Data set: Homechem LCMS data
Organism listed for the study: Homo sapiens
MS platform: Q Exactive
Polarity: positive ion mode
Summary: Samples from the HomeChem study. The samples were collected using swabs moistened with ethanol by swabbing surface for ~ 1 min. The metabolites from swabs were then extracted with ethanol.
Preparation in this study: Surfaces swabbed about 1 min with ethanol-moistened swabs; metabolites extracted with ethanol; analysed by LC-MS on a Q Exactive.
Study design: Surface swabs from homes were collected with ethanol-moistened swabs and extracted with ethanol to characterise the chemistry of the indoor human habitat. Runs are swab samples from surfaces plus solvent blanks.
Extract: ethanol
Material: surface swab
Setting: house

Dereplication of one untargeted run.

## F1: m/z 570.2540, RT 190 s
#1 159.0799 | 5 C11H11O+
#2 161.0602 | 2
#3 167.0699 | 3
#4 181.0496 | 16
#5 184.0733 | 3
#6 187.0754 | 4 C12H11O2+
#7 189.0911 | 3 C12H13O2+
#8 219.1015 | 3 C13H15O3+
#9 221.1164 | 3 C13H17O3+
#10 249.1121 | 100 C14H17O4+
#11 552.3157 | 4
Call: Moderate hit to Lyoniside, COc1cc(C2c3c(cc(OC)c(O)c3OC)CC(CO)C2COC2OCC(O)C(O)C2O)cc(OC)c1O; C27H36O12 as [M+NH4]+. The formula is firmer than the structure. Compound class: Lignans, neolignans and related compounds > Lignan glycosides.

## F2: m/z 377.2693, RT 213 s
#1 93.0699 | 90 C7H9+
#2 95.0855 | 85 C7H11+
#3 99.0440 | 85
#4 107.0855 | 92 C8H11+
#5 109.0647 | 83 C7H9O+
#6 109.1011 | 100 C8H13+
#7 119.0855 | 72 C9H11+
#8 121.1011 | 61 C9H13+
#9 125.0960 | 84 C8H13O+
#10 127.0751 | 59 C7H11O2+
#11 127.1115 | 62 C8H15O+
#12 133.1010 | 80 C10H13+
#13 145.1011 | 75 C11H13+
#14 149.0963 | 61 C10H13O+
Call: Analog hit: a known compound | CC1=CC(=O)C(=O)C(C)CC(CO)C(C)CC2C=C(C)C2CC1 | [M+H]+ | delta +58.0419 | +C3H6O. So [M+H]+ of C23H36O4. The formula is firmer than the structure.

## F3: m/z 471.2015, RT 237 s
#1 107.0491 | 15 C7H7O+
#2 133.0648 | 21 C9H9O+
#3 137.0598 | 25 C8H9O2+
#4 147.0439 | 9 C9H7O2+
#5 147.0805 | 12 C10H11O+
#6 161.0599 | 15 C10H9O2+
#7 162.0675 | 20 C10H10O2+•
#8 185.0960 | 9 C13H13O+
#9 229.0857 | 9 C14H13O3+
#10 235.0758 | 18 C16H11O2+
#11 255.1013 | 10 C16H15O3+
#12 267.1010 | 11 C17H15O3+
#13 277.1228 | 12 C19H17O2+ loss of C7H14O6
#14 309.1485 | 100 C20H21O3+ loss of C6H10O5
Call: Ion formula probably C26H31O8+. Estimated probability 0.75.

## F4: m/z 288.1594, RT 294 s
#1 86.0965 | 19 C5H12N+
#2 88.0756 | 2 C4H10NO+
#3 98.0965 | 2 C6H12N+ loss of C11H10O3
#4 106.0862 | 3 C4H12NO2+ loss of C13H10O
#5 112.0757 | 4 C6H10NO+ loss of C11H12O2
#6 131.0489 | 2
#7 135.0439 | 62 C8H7O2+ methylenedioxybenzyl or methoxybenzoyl
#8 138.0912 | 12 C8H12NO+ loss of C9H10O2
#9 152.1071 | 2 C9H14NO+ loss of C8H8O2
#10 153.1148 | 3
#11 161.0597 | 4 C10H9O2+ loss of C7H13NO
#12 175.0750 | 1 C11H11O2+ loss of C6H11NO
#13 203.0697 | 2 C12H11O3+ loss of C5H11N
#14 288.1593 | 100 C17H22NO3+ (precursor)
Call: C17H21NO3, seen as [M+H]+. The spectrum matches Piperanine, c12cc(CCC=CC(=O)N3CCCCC3)ccc1OCO2 (MSI level 2). (Organoheterocyclic compounds / Benzodioxoles)

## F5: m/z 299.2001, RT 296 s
#1 81.0700 | 13 C6H9+
#2 83.0857 | 9 C6H11+
#3 93.0697 | 7 C7H9+
#4 95.0855 | 16 C7H11+
#5 97.1012 | 8 C7H13+
#6 99.0804 | 27 C6H11O+
#7 109.1012 | 13 C8H13+ loss of C12H14O2
#8 119.0855 | 11 C9H11+ loss of C11H16O2
#9 121.1010 | 8 C9H13+ loss of C11H14O2
#10 123.1166 | 8 C9H15+ loss of C11H12O2
#11 145.1011 | 68 C11H13+ loss of C9H14O2
#12 147.1167 | 9 C11H15+ loss of C9H12O2
#13 159.1169 | 7 C12H15+ loss of C8H12O2
#14 299.1990 | 100 C20H27O2+ (precursor)
Call: Composition C20H27O2+; not identified further. Estimated probability 1.00.

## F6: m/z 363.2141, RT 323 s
#1 81.0700 | 14 C6H9+
#2 93.0700 | 16 C7H9+
#3 95.0855 | 17 C7H11+
#4 107.0854 | 19 C8H11+
#5 109.0647 | 11 C7H9O+
#6 109.1012 | 13 C8H13+
#7 119.0857 | 11 C9H11+
#8 121.1013 | 14 C9H13+
#9 123.0802 | 11
#10 125.0961 | 12 C8H13O+
#11 133.1012 | 14 C10H13+
#12 147.1170 | 11 C11H15+
#13 151.1120 | 13 C10H15O+
#14 363.2135 | 100 C19H32NaO5+ (precursor)
Call: Composition C19H32NaO5+; not identified further. This ion alone may not settle the call. Estimated probability 0.91.

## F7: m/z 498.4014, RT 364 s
#1 81.0700 | 8 C6H9+
#2 85.1013 | 31 C6H13+
#3 89.0597 | 100 C4H9O2+
#4 93.0699 | 8 C7H9+
#5 95.0854 | 9 C7H11+
#6 97.1012 | 7 C7H13+
#7 107.0855 | 8 C8H11+
#8 125.0959 | 13 C8H13O+
#9 133.0858 | 54 C6H13O3+
#10 149.1326 | 6 C11H17+
#11 177.1122 | 12 C8H17O4+
#12 327.2025 | 10 C14H31O8+ loss of C11H25N
#13 445.3347 | 8
#14 481.3723 | 17 C25H53O8+ loss of NH3
Call: Likely formula C25H52O8 ([M+NH4]+, ion C25H56NO8+). Class: Organooxygen compounds. Estimated probability 0.96.
Chance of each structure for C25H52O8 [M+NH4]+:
  CCCCCCCCCCCOCCOCCOCCOCCOCCOCCOCCO, p=0.37
  not listed, p=0.63

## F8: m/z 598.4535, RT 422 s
#1 83.0856 | 7 C6H11+
#2 85.1013 | 41 C6H13+
#3 87.0442 | 8 C4H7O2+
#4 89.0597 | 100 C4H9O2+
#5 97.1014 | 5 C7H13+
#6 111.1170 | 4 C8H15+
#7 117.0909 | 7 C6H13O2+
#8 133.0858 | 58 C6H13O3+
#9 177.1122 | 21 C8H17O4+
#10 205.1068 | 7 C9H17O5+
#11 371.2274 | 11 C16H35O9+
#12 553.4261 | 9
#13 581.4612 | 7
#14 598.4561 | 26 C30H64NO10+ (precursor)
Call: Likely formula C30H60O10 ([M+NH4]+, ion C30H64NO10+). Class: Carboxylic acids and derivatives. Estimated probability 0.94.
Chance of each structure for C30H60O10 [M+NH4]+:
  CCCCCCCCCCCCCC(=O)OCCOCCOCCOCCOCCOCCOCCOCCO, p=0.22
  not listed, p=0.78

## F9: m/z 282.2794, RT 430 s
#1 81.0700 | 10 C6H9+
#2 83.0857 | 25 C6H11+ loss of C12H25NO
#3 86.0602 | 7 C4H8NO+ loss of C14H28
#4 95.0856 | 11 C7H11+ loss of C11H25NO
#5 97.1012 | 22 C7H13+ loss of C11H23NO
#6 109.1014 | 7 C8H13+ loss of C10H23NO
#7 111.1167 | 10 C8H15+ loss of C10H21NO
#8 121.1013 | 7 C9H13+ loss of C9H23NO
#9 135.1166 | 11 C10H15+ loss of C8H21NO
#10 149.1327 | 7 C11H17+ loss of C7H19NO
#11 240.2686 | 23 C16H34N+ loss of C2H2O
#12 247.2421 | 11 C18H31+ loss of H2O + NH3
#13 265.2526 | 10 C18H33O+ loss of NH3
#14 282.2791 | 100 C18H36NO+ (precursor)
Call: Composition C18H36NO+; not identified further. Estimated probability 1.00.
